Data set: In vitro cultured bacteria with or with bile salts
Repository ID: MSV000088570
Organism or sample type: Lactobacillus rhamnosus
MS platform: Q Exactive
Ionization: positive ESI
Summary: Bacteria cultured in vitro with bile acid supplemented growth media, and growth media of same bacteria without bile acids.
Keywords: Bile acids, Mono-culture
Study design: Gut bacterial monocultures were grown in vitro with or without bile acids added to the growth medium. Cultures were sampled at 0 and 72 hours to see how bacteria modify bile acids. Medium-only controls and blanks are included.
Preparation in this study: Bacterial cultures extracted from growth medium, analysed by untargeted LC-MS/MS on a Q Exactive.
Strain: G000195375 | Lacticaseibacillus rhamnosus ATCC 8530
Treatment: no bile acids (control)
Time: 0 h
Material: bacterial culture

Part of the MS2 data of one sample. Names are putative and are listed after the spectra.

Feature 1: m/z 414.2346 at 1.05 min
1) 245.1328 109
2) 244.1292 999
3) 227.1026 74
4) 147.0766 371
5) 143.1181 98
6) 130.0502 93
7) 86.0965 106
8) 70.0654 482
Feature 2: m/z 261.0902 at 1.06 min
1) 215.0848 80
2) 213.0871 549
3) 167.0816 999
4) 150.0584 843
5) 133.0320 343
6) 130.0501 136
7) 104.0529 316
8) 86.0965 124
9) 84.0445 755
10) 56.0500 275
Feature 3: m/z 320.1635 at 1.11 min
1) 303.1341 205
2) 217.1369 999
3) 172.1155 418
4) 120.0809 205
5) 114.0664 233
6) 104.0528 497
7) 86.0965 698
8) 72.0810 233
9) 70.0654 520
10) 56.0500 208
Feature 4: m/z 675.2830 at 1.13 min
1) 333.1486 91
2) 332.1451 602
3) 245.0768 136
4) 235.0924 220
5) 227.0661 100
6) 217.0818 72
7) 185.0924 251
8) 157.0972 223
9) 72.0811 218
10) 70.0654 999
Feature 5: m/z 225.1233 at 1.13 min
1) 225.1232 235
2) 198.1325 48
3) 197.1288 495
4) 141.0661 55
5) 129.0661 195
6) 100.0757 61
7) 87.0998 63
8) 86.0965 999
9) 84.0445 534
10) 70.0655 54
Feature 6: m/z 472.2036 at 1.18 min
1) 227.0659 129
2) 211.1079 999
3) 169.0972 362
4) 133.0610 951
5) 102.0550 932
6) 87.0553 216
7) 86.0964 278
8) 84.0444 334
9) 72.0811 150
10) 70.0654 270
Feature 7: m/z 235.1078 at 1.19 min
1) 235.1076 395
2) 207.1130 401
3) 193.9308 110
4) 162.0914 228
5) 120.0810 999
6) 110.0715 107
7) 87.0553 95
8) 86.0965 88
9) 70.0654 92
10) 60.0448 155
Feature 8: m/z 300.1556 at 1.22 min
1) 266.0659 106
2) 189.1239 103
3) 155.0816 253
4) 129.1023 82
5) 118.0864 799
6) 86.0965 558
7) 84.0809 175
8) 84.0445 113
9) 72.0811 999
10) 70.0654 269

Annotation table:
1 (414.2346): C18H32N5O6+; most likely C18H31N5O6 as [M+H]+. No structure assigned. Likely class: Polypeptides.
Ranked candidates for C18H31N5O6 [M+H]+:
- CC(C)CC(NC(=O)CN)C(=O)N1CCCC1C(=O)NC(CCC(N)=O)C(=O)O (in silico) (0.06)
- CCC(C)C(NC(=O)CN)C(=O)N1CCCC1C(=O)NC(CCC(N)=O)C(=O)O (in silico) (0.05)
- other (0.89)
Peak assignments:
- 244.1292: C10H18N3O4+
- 227.1026: C10H15N2O4+
- 147.0766: C5H11N2O3+
- 143.1181: C7H15N2O+
- 130.0502: C5H8NO3+
- 86.0965: C5H12N+
- 70.0654: C4H8N+
2 (261.0902): [M+H]+ of PyroGlu-Met (C10H16N2O4S); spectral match. CSCCC(NC(=O)C1CCC(=O)N1)C(=O)O.
Peak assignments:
- 215.0848: C9H15N2O2S+
- 213.0871: C9H13N2O4+
- 167.0816: C8H11N2O2+
- 150.0584: C5H12NO2S+
- 133.0320: C5H9O2S+
- 130.0501: C5H8NO3+
- 104.0529: C4H10NS+
- 86.0965: C5H12N+
- 84.0445: C4H6NO+
3 (320.1635): C13H26N3O4S+; most likely C13H25N3O4S as [M+H]+. No structure assigned.
Ranked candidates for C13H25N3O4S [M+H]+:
- Met-Leu-Gly, CSCCC(N)C(=O)NC(CC(C)C)C(=O)NCC(=O)O (0.17)
- Met-Ile-Gly, CCC(C)C(NC(=O)C(N)CCSC)C(=O)NCC(=O)O (0.11)
- other (0.72)
Peak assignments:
- 217.1369: C10H21N2OS+
- 172.1155: C9H18NS+
- 120.0809: C8H10N+
- 114.0664: C4H8N3O+
- 104.0528: C4H10NS+
- 86.0965: C5H12N+
- 72.0810: C4H10N+
- 70.0654: C4H8N+
- 56.0500: C3H6N+
4 (675.2830): The ion is C27H43N6O14+.
Peak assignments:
- 245.0768: C9H13N2O6+
- 235.0924: C8H15N2O6+
- 227.0661: C9H11N2O5+
- 217.0818: C8H13N2O5+
- 185.0924: C8H13N2O3+
- 157.0972: C7H13N2O2+
- 72.0811: C4H10N+
- 70.0654: C4H8N+
5 (225.1233): The ion is C11H17N2O3+. Likely class: Carboxylic acids and derivatives.
Peak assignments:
- 225.1232: C11H17N2O3+ (precursor)
- 197.1288: C10H17N2O2+
- 141.0661: C6H9N2O2+
- 129.0661: C5H9N2O2+
- 100.0757: C5H10NO+
- 86.0965: C5H12N+
- 84.0445: C4H6NO+
- 70.0655: C4H8N+
6 (472.2036): C19H30N5O9+; most likely C19H29N5O9 as [M+H]+. No structure assigned.
Peak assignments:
- 227.0659: C9H11N2O5+
- 211.1079: C10H15N2O3+
- 169.0972: C8H13N2O2+
- 133.0610: C4H9N2O3+
- 102.0550: C4H8NO2+
- 87.0553: C3H7N2O+
- 86.0964: C5H12N+
- 84.0444: C4H6NO+
- 72.0811: C4H10N+
- 70.0654: C4H8N+
7 (235.1078): The ion is C12H15N2O3+.
Peak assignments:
- 235.1076: C12H15N2O3+ (precursor)
- 207.1130: C11H15N2O2+
- 162.0914: C10H12NO+
- 120.0810: C8H10N+
- 87.0553: C3H7N2O+
- 70.0654: C4H8N+
- 60.0448: C2H6NO+
8 (300.1556): The ion is C13H22N3O5+.
Peak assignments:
- 189.1239: C8H17N2O3+
- 155.0816: C7H11N2O2+
- 129.1023: C6H13N2O+
- 118.0864: C5H12NO2+
- 86.0965: C5H12N+
- 84.0809: C5H10N+
- 84.0445: C4H6NO+
- 72.0811: C4H10N+
- 70.0654: C4H8N+
